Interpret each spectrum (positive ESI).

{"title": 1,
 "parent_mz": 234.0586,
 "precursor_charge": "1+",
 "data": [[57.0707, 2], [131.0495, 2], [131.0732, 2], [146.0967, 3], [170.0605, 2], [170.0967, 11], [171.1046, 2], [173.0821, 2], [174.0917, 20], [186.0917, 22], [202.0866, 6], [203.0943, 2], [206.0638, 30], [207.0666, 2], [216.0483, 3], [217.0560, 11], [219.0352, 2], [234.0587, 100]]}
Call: Ion formula probably C12H12NO2S+. Retention 1340 s.
Peak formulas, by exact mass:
- m/z 131.0495 C9H7O+
- m/z 146.0967 C10H12N+
- m/z 170.0605 C11H8NO+
- m/z 186.0917 C12H12NO+
- m/z 202.0866 C12H12NO2+
- m/z 206.0638 C11H12NOS+
- m/z 216.0483 C12H10NOS+
- m/z 217.0560 C12H11NOS+•
- m/z 234.0587 C12H12NO2S+ (precursor)

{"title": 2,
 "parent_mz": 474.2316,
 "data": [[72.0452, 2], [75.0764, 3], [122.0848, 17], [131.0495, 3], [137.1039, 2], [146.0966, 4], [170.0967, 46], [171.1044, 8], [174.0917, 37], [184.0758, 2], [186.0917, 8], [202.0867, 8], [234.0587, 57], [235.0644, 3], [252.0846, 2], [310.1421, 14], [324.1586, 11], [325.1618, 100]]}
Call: No confident match or formula. Retention 1341 s.

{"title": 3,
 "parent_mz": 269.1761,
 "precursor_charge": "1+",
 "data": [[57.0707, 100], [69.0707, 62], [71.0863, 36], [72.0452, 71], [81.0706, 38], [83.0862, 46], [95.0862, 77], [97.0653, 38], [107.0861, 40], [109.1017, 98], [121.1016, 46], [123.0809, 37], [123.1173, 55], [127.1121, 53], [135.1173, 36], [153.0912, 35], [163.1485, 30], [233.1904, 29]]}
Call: Composition C15H25O4+; not identified further. Retention 1343 s.
Peak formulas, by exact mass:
- m/z 57.0707 C4H9+
- m/z 69.0707 C5H9+
- m/z 71.0863 C5H11+
- m/z 81.0706 C6H9+
- m/z 83.0862 C6H11+
- m/z 95.0862 C7H11+
- m/z 97.0653 C6H9O+
- m/z 107.0861 C8H11+
- m/z 109.1017 C8H13+
- m/z 121.1016 C9H13+
- m/z 123.0809 C8H11O+
- m/z 123.1173 C9H15+
- m/z 127.1121 C8H15O+
- m/z 135.1173 C10H15+
- m/z 153.0912 C9H13O2+
- m/z 163.1485 C12H19+

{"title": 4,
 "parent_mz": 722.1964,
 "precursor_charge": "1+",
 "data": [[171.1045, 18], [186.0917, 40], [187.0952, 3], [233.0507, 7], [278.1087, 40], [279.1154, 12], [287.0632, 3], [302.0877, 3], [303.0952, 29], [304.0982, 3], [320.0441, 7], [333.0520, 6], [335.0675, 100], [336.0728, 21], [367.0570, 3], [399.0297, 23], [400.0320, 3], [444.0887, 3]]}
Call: Not annotated. Retention 1352 s.

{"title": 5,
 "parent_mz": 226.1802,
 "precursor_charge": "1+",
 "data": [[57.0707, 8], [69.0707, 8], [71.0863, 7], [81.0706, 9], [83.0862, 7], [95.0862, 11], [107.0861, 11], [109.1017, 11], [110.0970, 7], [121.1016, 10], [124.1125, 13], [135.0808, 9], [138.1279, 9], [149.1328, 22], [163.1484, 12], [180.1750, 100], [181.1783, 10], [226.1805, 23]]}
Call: Composition C13H24NO2+; not identified further. Retention 1358 s.
Peak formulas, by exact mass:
- m/z 57.0707 C4H9+
- m/z 69.0707 C5H9+
- m/z 71.0863 C5H11+
- m/z 81.0706 C6H9+
- m/z 83.0862 C6H11+
- m/z 95.0862 C7H11+
- m/z 107.0861 C8H11+
- m/z 109.1017 C8H13+
- m/z 110.0970 C7H12N+
- m/z 121.1016 C9H13+
- m/z 124.1125 C8H14N+
- m/z 138.1279 C9H16N+
- m/z 149.1328 C11H17+
- m/z 163.1484 C12H19+
- m/z 180.1750 C12H22N+
- m/z 226.1805 C13H24NO2+ (precursor)

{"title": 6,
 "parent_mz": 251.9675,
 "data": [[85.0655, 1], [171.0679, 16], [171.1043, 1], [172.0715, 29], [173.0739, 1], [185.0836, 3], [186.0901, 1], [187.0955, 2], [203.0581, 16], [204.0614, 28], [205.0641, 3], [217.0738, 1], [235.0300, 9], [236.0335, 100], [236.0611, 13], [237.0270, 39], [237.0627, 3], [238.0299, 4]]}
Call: Unknown. Retention 1361 s.

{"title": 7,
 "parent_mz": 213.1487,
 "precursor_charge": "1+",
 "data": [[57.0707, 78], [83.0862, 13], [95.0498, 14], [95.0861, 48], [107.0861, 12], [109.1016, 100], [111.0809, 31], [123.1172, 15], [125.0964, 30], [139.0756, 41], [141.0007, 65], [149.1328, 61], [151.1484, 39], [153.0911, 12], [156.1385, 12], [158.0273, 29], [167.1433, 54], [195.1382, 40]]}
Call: Ion C12H21O3+, likely [M+H]+ of C12H20O3; structure open. Retention 1361 s.
Peak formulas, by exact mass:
- m/z 57.0707 C4H9+
- m/z 83.0862 C6H11+
- m/z 95.0498 C6H7O+
- m/z 95.0861 C7H11+
- m/z 107.0861 C8H11+
- m/z 109.1016 C8H13+
- m/z 111.0809 C7H11O+
- m/z 123.1172 C9H15+
- m/z 125.0964 C8H13O+
- m/z 139.0756 C8H11O2+
- m/z 149.1328 C11H17+
- m/z 151.1484 C11H19+
- m/z 153.0911 C9H13O2+
- m/z 167.1433 C11H19O+
- m/z 195.1382 C12H19O2+

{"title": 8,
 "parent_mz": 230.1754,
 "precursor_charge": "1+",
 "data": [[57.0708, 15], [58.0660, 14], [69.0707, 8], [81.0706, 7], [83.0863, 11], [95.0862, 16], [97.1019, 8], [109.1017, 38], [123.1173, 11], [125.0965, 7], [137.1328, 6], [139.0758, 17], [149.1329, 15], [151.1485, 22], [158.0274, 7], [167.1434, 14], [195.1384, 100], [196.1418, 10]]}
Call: Ion C12H24NO3+, likely [M+NH4]+ of C12H20O3; structure open. Retention 1366 s.
Peak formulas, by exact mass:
- m/z 57.0708 C4H9+
- m/z 69.0707 C5H9+
- m/z 81.0706 C6H9+
- m/z 83.0863 C6H11+
- m/z 95.0862 C7H11+
- m/z 97.1019 C7H13+
- m/z 109.1017 C8H13+
- m/z 123.1173 C9H15+
- m/z 125.0965 C8H13O+
- m/z 137.1328 C10H17+
- m/z 149.1329 C11H17+
- m/z 151.1485 C11H19+
- m/z 167.1434 C11H19O+
- m/z 195.1384 C12H19O2+

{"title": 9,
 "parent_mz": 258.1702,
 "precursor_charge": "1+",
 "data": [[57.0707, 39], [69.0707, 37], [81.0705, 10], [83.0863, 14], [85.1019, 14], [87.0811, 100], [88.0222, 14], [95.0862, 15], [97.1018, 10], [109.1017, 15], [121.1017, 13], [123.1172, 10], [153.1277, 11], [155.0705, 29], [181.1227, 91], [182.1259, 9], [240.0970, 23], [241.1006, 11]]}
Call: Ion C13H24NO4+, likely [M+NH4]+ of C13H20O4; structure open. Retention 1380 s.
Peak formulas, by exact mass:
- m/z 57.0707 C4H9+
- m/z 69.0707 C5H9+
- m/z 81.0705 C6H9+
- m/z 83.0863 C6H11+
- m/z 85.1019 C6H13+
- m/z 87.0811 C5H11O+
- m/z 95.0862 C7H11+
- m/z 97.1018 C7H13+
- m/z 109.1017 C8H13+
- m/z 121.1017 C9H13+
- m/z 123.1172 C9H15+
- m/z 153.1277 C10H17O+
- m/z 155.0705 C8H11O3+
- m/z 181.1227 C11H17O2+

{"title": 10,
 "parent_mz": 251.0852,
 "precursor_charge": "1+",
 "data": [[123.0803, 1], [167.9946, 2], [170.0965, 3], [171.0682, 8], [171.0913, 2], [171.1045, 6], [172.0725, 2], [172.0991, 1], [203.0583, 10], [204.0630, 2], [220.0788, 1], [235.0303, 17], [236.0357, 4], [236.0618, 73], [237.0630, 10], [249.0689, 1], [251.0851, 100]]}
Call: Dansylamide, CN(C)c1cccc2c(S(N)(=O)=O)cccc12 or a close isomer (C12H14N2O2S, [M+H]+). Retention 1399 s.
Peak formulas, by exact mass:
- m/z 171.0682 C11H9NO+•
- m/z 236.0618 C11H12N2O2S+•
- m/z 251.0851 C12H15N2O2S+ (precursor)
Chance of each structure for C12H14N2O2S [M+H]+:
- Dansylamide, CN(C)c1cccc2c(S(N)(=O)=O)cccc12, p=0.46
- not listed, p=0.54

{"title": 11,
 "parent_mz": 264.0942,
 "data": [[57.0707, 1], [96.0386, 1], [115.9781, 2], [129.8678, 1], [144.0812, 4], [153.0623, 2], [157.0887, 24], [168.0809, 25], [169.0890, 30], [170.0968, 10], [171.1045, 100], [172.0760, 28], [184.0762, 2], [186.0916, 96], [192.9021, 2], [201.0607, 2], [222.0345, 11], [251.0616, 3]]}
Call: Unknown. Retention 1417 s.

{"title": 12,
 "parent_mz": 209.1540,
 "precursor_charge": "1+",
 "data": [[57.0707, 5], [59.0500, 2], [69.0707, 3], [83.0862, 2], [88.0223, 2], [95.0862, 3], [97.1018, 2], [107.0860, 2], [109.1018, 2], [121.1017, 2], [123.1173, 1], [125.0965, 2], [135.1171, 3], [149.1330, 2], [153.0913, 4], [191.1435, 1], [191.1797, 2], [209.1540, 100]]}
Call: Composition C13H21O2+; not identified further. Retention 1418 s.
Peak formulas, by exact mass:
- m/z 57.0707 C4H9+
- m/z 59.0500 C3H7O+
- m/z 69.0707 C5H9+
- m/z 83.0862 C6H11+
- m/z 95.0862 C7H11+
- m/z 97.1018 C7H13+
- m/z 107.0860 C8H11+
- m/z 109.1018 C8H13+
- m/z 121.1017 C9H13+
- m/z 123.1173 C9H15+
- m/z 125.0965 C8H13O+
- m/z 135.1171 C10H15+
- m/z 149.1330 C11H17+
- m/z 153.0913 C9H13O2+
- m/z 191.1435 C13H19O+
- m/z 209.1540 C13H21O2+ (precursor)

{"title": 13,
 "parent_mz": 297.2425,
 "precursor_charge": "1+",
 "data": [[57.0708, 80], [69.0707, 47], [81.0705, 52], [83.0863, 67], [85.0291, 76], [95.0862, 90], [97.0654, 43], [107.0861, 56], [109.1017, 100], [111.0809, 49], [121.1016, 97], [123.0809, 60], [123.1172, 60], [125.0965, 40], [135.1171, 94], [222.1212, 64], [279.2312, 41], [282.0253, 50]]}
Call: Ion C18H33O3+, likely [M+H]+ of C18H32O3; structure open. Retention 1443 s.
Peak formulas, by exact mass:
- m/z 57.0708 C4H9+
- m/z 69.0707 C5H9+
- m/z 81.0705 C6H9+
- m/z 83.0863 C6H11+
- m/z 85.0291 C4H5O2+
- m/z 95.0862 C7H11+
- m/z 97.0654 C6H9O+
- m/z 107.0861 C8H11+
- m/z 109.1017 C8H13+
- m/z 111.0809 C7H11O+
- m/z 121.1016 C9H13+
- m/z 123.0809 C8H11O+
- m/z 123.1172 C9H15+
- m/z 125.0965 C8H13O+
- m/z 135.1171 C10H15+

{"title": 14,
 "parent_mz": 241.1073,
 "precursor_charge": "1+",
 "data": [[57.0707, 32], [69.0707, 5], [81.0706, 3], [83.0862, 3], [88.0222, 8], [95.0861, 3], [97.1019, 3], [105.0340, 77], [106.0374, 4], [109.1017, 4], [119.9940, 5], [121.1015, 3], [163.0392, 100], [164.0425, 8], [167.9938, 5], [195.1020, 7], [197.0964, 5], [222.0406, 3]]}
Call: Ion formula probably C12H17O5+. Retention 1449 s.
Peak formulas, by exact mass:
- m/z 57.0707 C4H9+
- m/z 69.0707 C5H9+
- m/z 105.0340 C7H5O+
- m/z 109.1017 C8H13+
- m/z 163.0392 C9H7O3+
- m/z 195.1020 C11H15O3+

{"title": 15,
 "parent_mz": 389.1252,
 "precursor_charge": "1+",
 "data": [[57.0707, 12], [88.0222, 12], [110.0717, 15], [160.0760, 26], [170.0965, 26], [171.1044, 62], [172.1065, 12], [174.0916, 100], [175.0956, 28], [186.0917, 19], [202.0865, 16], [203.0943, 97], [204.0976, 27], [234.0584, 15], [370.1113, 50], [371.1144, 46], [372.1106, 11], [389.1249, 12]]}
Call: Not annotated. Retention 1460 s.

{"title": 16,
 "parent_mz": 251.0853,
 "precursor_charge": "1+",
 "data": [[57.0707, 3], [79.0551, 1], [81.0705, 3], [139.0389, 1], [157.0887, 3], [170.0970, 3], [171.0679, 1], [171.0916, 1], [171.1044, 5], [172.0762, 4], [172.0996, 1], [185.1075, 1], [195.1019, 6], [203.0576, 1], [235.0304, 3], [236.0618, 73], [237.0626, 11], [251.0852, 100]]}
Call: Composition C12H15N2O2S+; not identified further. Likely class: Naphthalenes. Possibly formed in the source. Retention 1462 s.
Peak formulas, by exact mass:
- m/z 57.0707 C4H9+
- m/z 81.0705 C6H9+
- m/z 172.0762 C11H10NO+
- m/z 236.0618 C11H12N2O2S+•
- m/z 251.0852 C12H15N2O2S+ (precursor)

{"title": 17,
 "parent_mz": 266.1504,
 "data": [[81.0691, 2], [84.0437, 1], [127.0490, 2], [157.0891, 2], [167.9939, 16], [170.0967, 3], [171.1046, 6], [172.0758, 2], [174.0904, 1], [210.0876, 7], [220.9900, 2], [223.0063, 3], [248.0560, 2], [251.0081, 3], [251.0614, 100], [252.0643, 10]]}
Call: Unassigned. Retention 1462 s.

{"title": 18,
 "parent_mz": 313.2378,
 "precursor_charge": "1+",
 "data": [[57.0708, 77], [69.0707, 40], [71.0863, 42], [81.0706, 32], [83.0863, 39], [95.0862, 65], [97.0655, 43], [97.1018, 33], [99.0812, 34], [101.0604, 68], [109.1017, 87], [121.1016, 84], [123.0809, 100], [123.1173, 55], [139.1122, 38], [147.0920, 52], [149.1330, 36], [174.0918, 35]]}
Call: Composition C18H33O4+; not identified further. Retention 1466 s.
Peak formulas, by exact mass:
- m/z 57.0708 C4H9+
- m/z 69.0707 C5H9+
- m/z 71.0863 C5H11+
- m/z 81.0706 C6H9+
- m/z 83.0863 C6H11+
- m/z 95.0862 C7H11+
- m/z 97.0655 C6H9O+
- m/z 97.1018 C7H13+
- m/z 99.0812 C6H11O+
- m/z 101.0604 C5H9O2+
- m/z 109.1017 C8H13+
- m/z 121.1016 C9H13+
- m/z 123.0809 C8H11O+
- m/z 123.1173 C9H15+
- m/z 139.1122 C9H15O+
- m/z 149.1330 C11H17+

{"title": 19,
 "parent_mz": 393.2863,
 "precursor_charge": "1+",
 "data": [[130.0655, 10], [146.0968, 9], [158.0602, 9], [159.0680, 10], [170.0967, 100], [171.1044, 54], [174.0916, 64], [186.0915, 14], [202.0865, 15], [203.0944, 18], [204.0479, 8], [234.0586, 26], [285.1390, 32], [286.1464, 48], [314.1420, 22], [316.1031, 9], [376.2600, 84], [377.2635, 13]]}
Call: Best formula C21H36N4O3 as [M+H]+; not identified further. Retention 1475 s.
Peak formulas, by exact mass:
- m/z 130.0655 C9H8N+
- m/z 146.0968 C10H12N+
- m/z 158.0602 C10H8NO+
- m/z 159.0680 C8H7N4+
- m/z 186.0915 C12H12NO+
- m/z 202.0865 C12H12NO2+
- m/z 203.0944 C10H11N4O+
- m/z 376.2600 C21H34N3O3+

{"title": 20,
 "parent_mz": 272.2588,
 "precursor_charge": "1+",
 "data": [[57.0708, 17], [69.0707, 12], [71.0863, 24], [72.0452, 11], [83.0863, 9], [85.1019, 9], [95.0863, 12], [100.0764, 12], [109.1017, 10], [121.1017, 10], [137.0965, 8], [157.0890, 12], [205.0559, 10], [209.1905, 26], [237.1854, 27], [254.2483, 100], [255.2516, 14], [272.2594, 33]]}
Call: Composition C16H34NO2+; not identified further. Retention 1479 s.
Peak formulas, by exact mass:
- m/z 57.0708 C4H9+
- m/z 69.0707 C5H9+
- m/z 71.0863 C5H11+
- m/z 83.0863 C6H11+
- m/z 85.1019 C6H13+
- m/z 95.0863 C7H11+
- m/z 109.1017 C8H13+
- m/z 121.1017 C9H13+
- m/z 137.0965 C9H13O+
- m/z 209.1905 C14H25O+
- m/z 254.2483 C16H32NO+
- m/z 272.2594 C16H34NO2+ (precursor)

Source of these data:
Source given for the study: environmental samples
Material: fracking fluid
Method: amino acid targeted analysis
Dataset: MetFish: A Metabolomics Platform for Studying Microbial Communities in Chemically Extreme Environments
